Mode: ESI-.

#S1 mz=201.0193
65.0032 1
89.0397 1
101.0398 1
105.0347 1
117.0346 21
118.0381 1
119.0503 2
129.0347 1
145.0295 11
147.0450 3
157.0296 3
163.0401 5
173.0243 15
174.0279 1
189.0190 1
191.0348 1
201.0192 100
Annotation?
Assigned ions: 145.0295 C9H5O2-, 129.0347 C9H5O-, 117.0346 C8H5O-, 101.0398 C8H5-. C11H5O4-; most likely C11H6O4 as [M-H]-. No structure assigned. Collision energy 27.5.
Chance of each structure for C11H6O4 [M-H]-: Xanthotoxol, O=c1ccc2cc3ccoc3c(O)c2o1, p=14%; Bergaptol, O=c1ccc2c(O)c3ccoc3cc2o1, p=7%; Heratomol, O=c1ccc2cc(O)c3occc3c2o1, p=5%; 6-hydroxyfuro[3,2-g]chromen-7-one, O=c1oc2cc3occc3cc2cc1O (in silico), p=4%; something else, p=70%

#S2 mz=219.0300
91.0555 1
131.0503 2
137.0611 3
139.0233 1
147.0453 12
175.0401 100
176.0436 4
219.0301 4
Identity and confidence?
Peaks explained: 175.0401 C10H7O3-, 147.0453 C9H7O2-. C11H7O5-; most likely C11H8O5 as [M-H]-. No structure assigned. Collision energy 27.5.
Chance of each structure for C11H8O5 [M-H]-: 8-Methoxy-2-oxo-2H-chromene-3-carboxylic acid, COc1cccc2cc(C(=O)O)c(=O)oc12, p=20%; 7-Hydroxy-2-methyl-4-oxo-4H-1-benzopyran-5-carboxylic acid, Cc1cc(=O)c2c(C(=O)O)cc(O)cc2o1, p=14%; 2,4,7-trihydroxynaphthalene-1-carboxylic acid, O=C(O)c1c(O)cc(O)c2ccc(O)cc12, p=7%; something else, p=59%

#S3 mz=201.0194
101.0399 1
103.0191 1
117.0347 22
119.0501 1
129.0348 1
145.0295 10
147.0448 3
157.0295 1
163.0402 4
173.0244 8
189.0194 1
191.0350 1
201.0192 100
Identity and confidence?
C11H5O4-; most likely C11H6O4 as [M-H]-. No structure assigned. Collision energy 27.5.
Chance of each structure for C11H6O4 [M-H]-: Xanthotoxol, O=c1ccc2cc3ccoc3c(O)c2o1, p=14%; Bergaptol, O=c1ccc2c(O)c3ccoc3cc2o1, p=7%; Heratomol, O=c1ccc2cc(O)c3occc3c2o1, p=5%; 6-hydroxyfuro[3,2-g]chromen-7-one, O=c1oc2cc3occc3cc2cc1O (in silico), p=4%; something else, p=70%

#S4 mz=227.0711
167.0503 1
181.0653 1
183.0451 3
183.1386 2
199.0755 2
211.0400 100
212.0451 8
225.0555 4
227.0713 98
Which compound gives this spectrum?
Composition C14H11O3-; not identified further. Collision energy 27.5.

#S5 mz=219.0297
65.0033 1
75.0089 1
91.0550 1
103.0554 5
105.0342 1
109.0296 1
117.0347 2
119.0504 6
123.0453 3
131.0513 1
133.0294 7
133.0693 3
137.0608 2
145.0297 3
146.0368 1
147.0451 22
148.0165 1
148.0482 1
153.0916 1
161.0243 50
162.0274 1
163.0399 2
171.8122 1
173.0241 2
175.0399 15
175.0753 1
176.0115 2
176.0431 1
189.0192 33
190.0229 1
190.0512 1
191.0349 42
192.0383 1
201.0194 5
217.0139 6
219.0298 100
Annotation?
Assigned ions: 191.0349 C10H7O4-, 161.0243 C9H5O3-, 147.0451 C9H7O2-. C11H7O5-; most likely C11H8O5 as [M-H]-. No structure assigned. Collision energy 27.5.

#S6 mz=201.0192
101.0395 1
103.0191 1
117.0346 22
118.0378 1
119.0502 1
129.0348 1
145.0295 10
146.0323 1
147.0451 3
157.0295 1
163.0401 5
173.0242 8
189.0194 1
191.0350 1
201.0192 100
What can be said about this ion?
Main product ions: 145.0295 C9H5O2-, 129.0348 C9H5O-, 117.0346 C8H5O-. C11H5O4-; most likely C11H6O4 as [M-H]-. No structure assigned. Class: Coumarins and derivatives. Collision energy 27.5.
Chance of each structure for C11H6O4 [M-H]-: Xanthotoxol, O=c1ccc2cc3ccoc3c(O)c2o1, p=14%; Bergaptol, O=c1ccc2c(O)c3ccoc3cc2o1, p=7%; Heratomol, O=c1ccc2cc(O)c3occc3c2o1, p=5%; 6-hydroxyfuro[3,2-g]chromen-7-one, O=c1oc2cc3occc3cc2cc1O (in silico), p=4%; something else, p=70%

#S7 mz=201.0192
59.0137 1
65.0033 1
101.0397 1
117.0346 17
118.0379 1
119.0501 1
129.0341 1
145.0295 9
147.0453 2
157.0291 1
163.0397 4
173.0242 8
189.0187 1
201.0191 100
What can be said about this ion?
Fragments: 145.0295 C9H5O2-, 117.0346 C8H5O-, 101.0397 C8H5-. C11H5O4-; most likely C11H6O4 as [M-H]-. No structure assigned. Class: Coumarins and derivatives. Collision energy 27.5.
Chance of each structure for C11H6O4 [M-H]-: Xanthotoxol, O=c1ccc2cc3ccoc3c(O)c2o1, p=14%; Bergaptol, O=c1ccc2c(O)c3ccoc3cc2o1, p=7%; Heratomol, O=c1ccc2cc(O)c3occc3c2o1, p=5%; 6-hydroxyfuro[3,2-g]chromen-7-one, O=c1oc2cc3occc3cc2cc1O (in silico), p=4%; something else, p=70%

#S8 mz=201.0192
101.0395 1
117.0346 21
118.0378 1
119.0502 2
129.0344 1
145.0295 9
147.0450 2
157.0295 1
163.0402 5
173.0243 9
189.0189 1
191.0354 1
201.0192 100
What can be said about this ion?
Main product ions: 145.0295 C9H5O2-, 117.0346 C8H5O-. C11H5O4-; most likely C11H6O4 as [M-H]-. No structure assigned. Collision energy 27.5.
Chance of each structure for C11H6O4 [M-H]-: Xanthotoxol, O=c1ccc2cc3ccoc3c(O)c2o1, p=14%; Bergaptol, O=c1ccc2c(O)c3ccoc3cc2o1, p=7%; Heratomol, O=c1ccc2cc(O)c3occc3c2o1, p=5%; 6-hydroxyfuro[3,2-g]chromen-7-one, O=c1oc2cc3occc3cc2cc1O (in silico), p=4%; something else, p=70%

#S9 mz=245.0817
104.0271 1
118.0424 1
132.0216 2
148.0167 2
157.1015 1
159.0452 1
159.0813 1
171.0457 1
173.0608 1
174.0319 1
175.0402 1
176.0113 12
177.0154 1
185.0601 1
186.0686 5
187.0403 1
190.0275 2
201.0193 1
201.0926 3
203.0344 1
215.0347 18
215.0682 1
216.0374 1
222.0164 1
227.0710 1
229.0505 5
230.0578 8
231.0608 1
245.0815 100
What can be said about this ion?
Assigned ions: 229.0505 C13H9O4-, 215.0347 C12H7O4-, 203.0344 C11H7O4-, 201.0926 C13H13O2-. Composition C14H13O4-; not identified further. Collision energy 27.5.

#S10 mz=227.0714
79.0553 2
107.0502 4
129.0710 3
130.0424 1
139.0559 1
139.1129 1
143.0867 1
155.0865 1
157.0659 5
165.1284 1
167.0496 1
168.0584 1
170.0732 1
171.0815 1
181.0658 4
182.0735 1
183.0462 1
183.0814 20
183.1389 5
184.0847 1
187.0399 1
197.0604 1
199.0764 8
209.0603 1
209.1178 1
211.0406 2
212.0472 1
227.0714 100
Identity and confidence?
Peaks explained: 199.0764 C13H11O2-, 183.0814 C13H11O-, 181.0658 C13H9O-, 157.0659 C11H9O-, 129.0710 C10H9-, 107.0502 C7H7O-. Composition C14H11O3-; not identified further. Collision energy 27.5.

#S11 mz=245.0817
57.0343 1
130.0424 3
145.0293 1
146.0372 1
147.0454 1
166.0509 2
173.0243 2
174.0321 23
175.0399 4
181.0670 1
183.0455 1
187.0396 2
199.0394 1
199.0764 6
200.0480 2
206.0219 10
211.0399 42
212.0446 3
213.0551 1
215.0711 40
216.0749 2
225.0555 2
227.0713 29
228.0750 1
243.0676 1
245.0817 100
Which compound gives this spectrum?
Assigned ions: 227.0713 C14H11O3-, 215.0711 C13H11O3-, 211.0399 C13H7O3-, 199.0764 C13H11O2-. Composition C14H13O4-; not identified further. Collision energy 27.5.

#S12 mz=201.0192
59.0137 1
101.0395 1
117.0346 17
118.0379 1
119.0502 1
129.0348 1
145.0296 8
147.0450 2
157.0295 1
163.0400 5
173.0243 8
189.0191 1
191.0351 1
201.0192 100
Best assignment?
Fragments: 145.0296 C9H5O2-, 117.0346 C8H5O-. C11H5O4-; most likely C11H6O4 as [M-H]-. No structure assigned. Collision energy 27.5.
Chance of each structure for C11H6O4 [M-H]-: Xanthotoxol, O=c1ccc2cc3ccoc3c(O)c2o1, p=14%; Bergaptol, O=c1ccc2c(O)c3ccoc3cc2o1, p=7%; Heratomol, O=c1ccc2cc(O)c3occc3c2o1, p=5%; 6-hydroxyfuro[3,2-g]chromen-7-one, O=c1oc2cc3occc3cc2cc1O (in silico), p=4%; something else, p=70%

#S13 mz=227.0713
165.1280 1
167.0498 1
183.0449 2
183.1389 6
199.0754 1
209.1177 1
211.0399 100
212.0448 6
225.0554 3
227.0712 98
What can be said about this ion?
Composition C14H11O3-; not identified further. Collision energy 27.5.

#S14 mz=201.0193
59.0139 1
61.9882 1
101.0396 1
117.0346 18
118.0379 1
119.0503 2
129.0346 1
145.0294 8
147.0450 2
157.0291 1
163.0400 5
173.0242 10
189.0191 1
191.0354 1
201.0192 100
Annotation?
C11H5O4-; most likely C11H6O4 as [M-H]-. No structure assigned. Class: Coumarins and derivatives. Collision energy 27.5.
Chance of each structure for C11H6O4 [M-H]-: Xanthotoxol, O=c1ccc2cc3ccoc3c(O)c2o1, p=14%; Bergaptol, O=c1ccc2c(O)c3ccoc3cc2o1, p=7%; Heratomol, O=c1ccc2cc(O)c3occc3c2o1, p=5%; 6-hydroxyfuro[3,2-g]chromen-7-one, O=c1oc2cc3occc3cc2cc1O (in silico), p=4%; something else, p=70%

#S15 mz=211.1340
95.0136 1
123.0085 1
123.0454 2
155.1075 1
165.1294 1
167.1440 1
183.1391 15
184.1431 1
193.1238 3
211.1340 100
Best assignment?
Fragments: 193.1238 C12H17O2-, 183.1391 C11H19O2-, 167.1440 C11H19O-, 123.0454 C7H7O2-, 95.0136 C5H3O2-. Composition C12H19O3-; not identified further. Collision energy 27.5.

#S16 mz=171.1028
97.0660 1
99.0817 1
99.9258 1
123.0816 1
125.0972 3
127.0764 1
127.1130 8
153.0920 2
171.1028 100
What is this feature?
Peaks explained: 153.0920 C9H13O2-, 127.1130 C8H15O-, 127.0764 C7H11O2-, 125.0972 C8H13O-. Composition C9H15O3-; not identified further. Collision energy 27.5.

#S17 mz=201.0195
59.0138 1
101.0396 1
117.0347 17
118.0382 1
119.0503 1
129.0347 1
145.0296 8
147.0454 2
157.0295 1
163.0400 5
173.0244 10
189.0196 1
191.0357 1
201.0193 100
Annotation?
Fragments: 145.0296 C9H5O2-, 129.0347 C9H5O-, 117.0347 C8H5O-, 101.0396 C8H5-. C11H5O4-; most likely C11H6O4 as [M-H]-. No structure assigned. Class: Coumarins and derivatives. Collision energy 27.5.
Chance of each structure for C11H6O4 [M-H]-: Xanthotoxol, O=c1ccc2cc3ccoc3c(O)c2o1, p=14%; Bergaptol, O=c1ccc2c(O)c3ccoc3cc2o1, p=7%; Heratomol, O=c1ccc2cc(O)c3occc3c2o1, p=5%; 6-hydroxyfuro[3,2-g]chromen-7-one, O=c1oc2cc3occc3cc2cc1O (in silico), p=4%; something else, p=70%

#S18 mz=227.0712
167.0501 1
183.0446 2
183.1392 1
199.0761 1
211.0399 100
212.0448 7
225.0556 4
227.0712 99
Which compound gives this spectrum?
Composition C14H11O3-; not identified further. Collision energy 27.5.

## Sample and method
Organism listed for the study: Ficus carica
Instrument: Q Exactive
Data set: Reference metabolome of Ficus carica, several tissues, redundant spectra removed
